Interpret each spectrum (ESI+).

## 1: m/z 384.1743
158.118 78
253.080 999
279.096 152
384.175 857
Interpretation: Quetiapine, OCCOCCN1CCN(C2=Nc3ccccc3Sc3ccccc32)CC1; C21H25N3O2S, [M+H]+. No standard was run. Estimated probability 0.93. Observed at 226 s.
Fragment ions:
158.118: C8H16NO2+
253.080: C15H13N2S+
279.096: C17H15N2S+
384.175: C21H26N3O2S+ precursor
Ranked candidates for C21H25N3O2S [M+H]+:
Quetiapine, OCCOCCN1CCN(C2=Nc3ccccc3Sc3ccccc32)CC1 0.93
something else 0.07

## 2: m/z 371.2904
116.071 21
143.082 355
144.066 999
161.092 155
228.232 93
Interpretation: Composition C20H39N2O4+; not identified further. Estimated probability 1.00. Observed at 407 s.
Fragment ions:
143.082: C6H11N2O2+
144.066: C6H10NO3+
161.092: C6H13N2O3+
228.232: C14H30NO+

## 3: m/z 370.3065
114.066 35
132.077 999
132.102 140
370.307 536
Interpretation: C20H40N3O3+; most likely C20H39N3O3 as [M+H]+. No structure assigned. Estimated probability 0.97. Observed at 442 s.
Fragment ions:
132.077: C4H10N3O2+
132.102: C6H14NO2+
370.307: C20H40N3O3+ precursor

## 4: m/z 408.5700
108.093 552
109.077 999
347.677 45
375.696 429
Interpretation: No confident match or formula. Observed at 685 s.

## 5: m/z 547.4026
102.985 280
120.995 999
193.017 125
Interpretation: Ion formula probably C30H59O6S+. Estimated probability 0.88. Observed at 1006 s.
Fragment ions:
102.985: C3H3O2S+
120.995: C3H5O3S+
193.017: C6H9O5S+

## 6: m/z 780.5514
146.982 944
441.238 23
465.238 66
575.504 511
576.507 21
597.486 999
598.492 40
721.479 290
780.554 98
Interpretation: Composition C42H80NNaO8P+; not identified further. Estimated probability 0.98. Observed at 1128 s.
Fragment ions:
146.982: C2H5NaO4P+
465.238: C23H39NaO6P+
575.504: C37H67O4+
721.479: C39H71NaO8P+ (C3H9N lost)
780.554: C42H80NNaO8P+ precursor

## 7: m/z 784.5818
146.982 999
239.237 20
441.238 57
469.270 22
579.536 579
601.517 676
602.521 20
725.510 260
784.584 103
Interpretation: Ion formula probably C42H84NNaO8P+. Estimated probability 0.63. Observed at 1307 s.
Fragment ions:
146.982: C2H5NaO4P+
441.238: C21H39NaO6P+
579.536: C37H71O4+
601.517: C37H70NaO4+
725.510: C39H75NaO8P+ (C3H9N lost)
784.584: C42H84NNaO8P+ precursor

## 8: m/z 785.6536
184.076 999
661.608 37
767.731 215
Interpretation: C45H90N2O6P+; most likely C45H89N2O6P as [M+H]+. No structure assigned. Estimated probability 0.96. Observed at 1338 s.
Fragment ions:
184.076: C12H10NO+

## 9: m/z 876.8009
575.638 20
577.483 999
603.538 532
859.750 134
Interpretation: C55H106NO6+; most likely C55H102O6 as [M+NH4]+. No structure assigned. Estimated probability 0.94. Observed at 1681 s.
Fragment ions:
577.483: C36H65O5+

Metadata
MS platform: LTQ Velos ETD
Run type: pooled QC
Method: lipidomics LC-MS/MS positive mode
Study: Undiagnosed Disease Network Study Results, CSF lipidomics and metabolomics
